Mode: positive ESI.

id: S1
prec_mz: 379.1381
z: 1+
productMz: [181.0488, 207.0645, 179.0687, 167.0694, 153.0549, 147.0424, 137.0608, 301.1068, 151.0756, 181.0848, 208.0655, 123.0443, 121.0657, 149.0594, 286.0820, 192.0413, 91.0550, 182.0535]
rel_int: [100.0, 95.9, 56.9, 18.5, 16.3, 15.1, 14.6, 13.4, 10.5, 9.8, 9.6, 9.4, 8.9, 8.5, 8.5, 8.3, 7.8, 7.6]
annotation: ["C9H9O4+", "C11H11O4+", null, "C9H11O3+", "C8H9O3+", null, "C8H9O2+", "C17H17O5+ loss of C2H6O3", "C9H11O2+", "C10H13O3+", null, "C7H7O2+", "C8H9O+", "C9H9O2+", null, null, "C7H7+", null]
Interpretation: Ion C19H23O8+, likely [M+H]+ of C19H22O8; structure open. Estimated probability 0.92. RT 197 s.
Possible structures for C19H22O8 [M+H]+ (probability): COc1cc(C(=O)C(CO)c2cc(OC)c(O)c(OC)c2)cc(OC)c1O (0.18); COc1cc(C(=O)C(CO)Oc2c(OC)cccc2OC)cc(OC)c1O (0.07); other (0.75)

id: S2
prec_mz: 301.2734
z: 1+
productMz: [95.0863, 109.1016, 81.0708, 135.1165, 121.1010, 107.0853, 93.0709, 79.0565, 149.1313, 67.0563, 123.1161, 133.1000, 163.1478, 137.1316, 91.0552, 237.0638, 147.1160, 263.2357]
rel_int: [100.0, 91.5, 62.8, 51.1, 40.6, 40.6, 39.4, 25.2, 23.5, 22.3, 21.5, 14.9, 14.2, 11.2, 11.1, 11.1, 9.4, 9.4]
annotation: ["C7H11+", "C8H13+", "C6H9+", "C10H15+", "C9H13+", "C8H11+", "C7H9+", null, null, null, "C9H15+", null, "C12H19+", "C10H17+", "C7H7+", null, "C11H15+", null]
Interpretation: Ion C18H37O3+, likely [M+H]+ of C18H36O3; structure open. Likely class: Fatty Acyls. Estimated probability 0.92. RT 325 s.

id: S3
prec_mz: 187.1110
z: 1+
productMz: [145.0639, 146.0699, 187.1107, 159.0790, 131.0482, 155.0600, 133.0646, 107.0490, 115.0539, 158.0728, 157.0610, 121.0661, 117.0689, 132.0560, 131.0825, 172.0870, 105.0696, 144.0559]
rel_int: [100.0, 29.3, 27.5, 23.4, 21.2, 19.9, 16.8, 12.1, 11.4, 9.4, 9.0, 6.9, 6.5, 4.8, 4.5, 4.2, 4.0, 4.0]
annotation: ["C10H9O+ loss of C3H6", null, "C13H15O+ precursor", null, "C9H7O+ loss of C4H8", null, "C9H9O+ loss of C4H6", "C7H7O+ loss of C6H8", "C9H7+ loss of C4H8O", null, null, "C8H9O+ loss of C5H6", "C9H9+ loss of C4H6O", null, null, null, "C8H9+ loss of C5H6O", null]
Interpretation: Ion formula C13H15O+; adduct and structure open. Estimated probability 0.99. RT 237 s.

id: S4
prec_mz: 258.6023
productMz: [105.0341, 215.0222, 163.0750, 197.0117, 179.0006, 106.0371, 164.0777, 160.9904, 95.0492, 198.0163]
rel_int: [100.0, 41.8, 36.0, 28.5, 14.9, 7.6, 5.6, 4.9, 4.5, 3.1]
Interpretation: No confident match or formula. RT 273 s.

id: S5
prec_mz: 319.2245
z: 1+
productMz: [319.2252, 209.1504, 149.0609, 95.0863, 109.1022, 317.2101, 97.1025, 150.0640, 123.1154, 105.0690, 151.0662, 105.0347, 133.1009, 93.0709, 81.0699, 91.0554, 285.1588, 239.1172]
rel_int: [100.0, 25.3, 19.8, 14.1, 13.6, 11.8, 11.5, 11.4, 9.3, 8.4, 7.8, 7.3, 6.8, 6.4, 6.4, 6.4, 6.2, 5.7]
annotation: ["C18H32NaO3+ precursor", "C11H22NaO2+", null, "C7H11+", "C8H13+", null, "C7H13+", null, null, "C8H9+", null, "C7H5O+", "C10H13+", "C7H9+", "C6H9+", "C7H7+", null, null]
Interpretation: Ion formula C18H32NaO3+; adduct and structure open. Another ion of the same compound would help confirm this. Estimated probability 0.92. RT 336 s.

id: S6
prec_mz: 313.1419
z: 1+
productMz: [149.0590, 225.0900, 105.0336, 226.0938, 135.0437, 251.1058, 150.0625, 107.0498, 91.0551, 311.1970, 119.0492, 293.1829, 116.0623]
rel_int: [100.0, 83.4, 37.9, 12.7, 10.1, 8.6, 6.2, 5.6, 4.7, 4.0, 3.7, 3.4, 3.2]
annotation: ["C9H9O2+", "C15H13O2+ loss of C4H8O2", "C7H5O+", null, "C8H7O2+", "C17H15O2+ loss of C2H6O2", null, "C7H7O+", "C7H7+", null, null, null, null]
Interpretation: Ion formula C19H21O4+; adduct and structure open. Estimated probability 1.00. RT 188 s.

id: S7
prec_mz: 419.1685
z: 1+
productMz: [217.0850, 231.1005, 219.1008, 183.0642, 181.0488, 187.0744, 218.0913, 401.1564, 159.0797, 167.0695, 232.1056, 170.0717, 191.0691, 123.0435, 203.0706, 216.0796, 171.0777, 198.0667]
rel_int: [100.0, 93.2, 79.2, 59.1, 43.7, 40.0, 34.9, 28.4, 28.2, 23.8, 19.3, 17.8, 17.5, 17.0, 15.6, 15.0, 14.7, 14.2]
annotation: ["C13H13O3+", "C14H15O3+", "C13H15O3+", "C9H11O4+", "C9H9O4+", "C12H11O2+", null, null, "C11H11O+", "C9H11O3+", null, null, null, "C7H7O2+", "C12H11O3+", null, null, null]
Interpretation: Ion C22H27O8+, likely [M+H]+ of C22H26O8; structure open. Estimated probability 0.91. RT 232 s.
Possible structures for C22H26O8 [M+H]+ (probability): syringaresinol, COc1cc(C2OCC3C(c4cc(OC)c(O)c(OC)c4)OCC23)cc(OC)c1O (0.30); COc1cc2c(c(OC)c1O)C1c3c(cc(OC)c(O)c3OC)OCC(C2)C1CO (0.08); COc1cc2c(c(OC)c1O)OCC1Cc3cc(OC)c(O)c(OC)c3C2C1CO (0.04); other (0.58)

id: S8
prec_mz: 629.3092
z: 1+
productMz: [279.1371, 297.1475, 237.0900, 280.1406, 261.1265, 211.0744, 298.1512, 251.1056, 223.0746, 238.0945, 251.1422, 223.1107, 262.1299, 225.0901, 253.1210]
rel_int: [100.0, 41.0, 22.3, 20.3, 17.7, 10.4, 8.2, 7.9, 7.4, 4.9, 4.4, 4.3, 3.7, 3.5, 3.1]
annotation: ["C19H19O2+", "C19H21O3+", "C16H13O2+", null, "C19H17O+", "C14H11O2+", null, "C17H15O2+", "C15H11O2+", null, "C18H19O+", "C16H15O+", null, null, null]
Interpretation: Ion formula C38H45O8+; adduct and structure open. Estimated probability 0.99. RT 219 s.

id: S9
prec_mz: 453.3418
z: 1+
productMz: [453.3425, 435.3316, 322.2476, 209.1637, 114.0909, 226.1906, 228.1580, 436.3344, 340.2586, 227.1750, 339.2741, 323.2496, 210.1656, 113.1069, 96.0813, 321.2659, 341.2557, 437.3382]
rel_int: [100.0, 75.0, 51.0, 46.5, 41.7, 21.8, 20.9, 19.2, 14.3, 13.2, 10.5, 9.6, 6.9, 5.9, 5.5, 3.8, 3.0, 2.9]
annotation: ["C24H45N4O4+ precursor", "C24H43N4O3+ loss of H2O", "C18H32N3O2+", "C12H21N2O+", "C6H12NO+", "C12H24N3O+", null, null, "C18H34N3O3+", "C12H23N2O2+", "C18H35N4O2+", null, null, "C6H13N2+", "C6H10N+", "C18H33N4O+", "C17H33N4O3+", null]
Interpretation: Ion formula C24H45N4O4+; adduct and structure open. Estimated probability 0.99. RT 191 s.

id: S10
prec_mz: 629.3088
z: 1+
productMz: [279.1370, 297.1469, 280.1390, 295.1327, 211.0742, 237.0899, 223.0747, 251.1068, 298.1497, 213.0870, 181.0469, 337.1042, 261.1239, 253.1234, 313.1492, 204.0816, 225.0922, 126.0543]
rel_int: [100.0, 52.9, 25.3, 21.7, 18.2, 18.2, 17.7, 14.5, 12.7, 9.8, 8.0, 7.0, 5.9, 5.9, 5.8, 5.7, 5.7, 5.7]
annotation: ["C19H19O2+", "C19H21O3+", null, "C19H19O3+", "C14H11O2+", "C16H13O2+", "C15H11O2+", "C17H15O2+", null, null, null, null, null, "C17H17O2+", null, null, "C15H13O2+", null]
Interpretation: Ion formula C38H45O8+; adduct and structure open. Estimated probability 0.99. RT 260 s.

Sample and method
Species: Homo sapiens
Mass spectrometer: maXis
Preparation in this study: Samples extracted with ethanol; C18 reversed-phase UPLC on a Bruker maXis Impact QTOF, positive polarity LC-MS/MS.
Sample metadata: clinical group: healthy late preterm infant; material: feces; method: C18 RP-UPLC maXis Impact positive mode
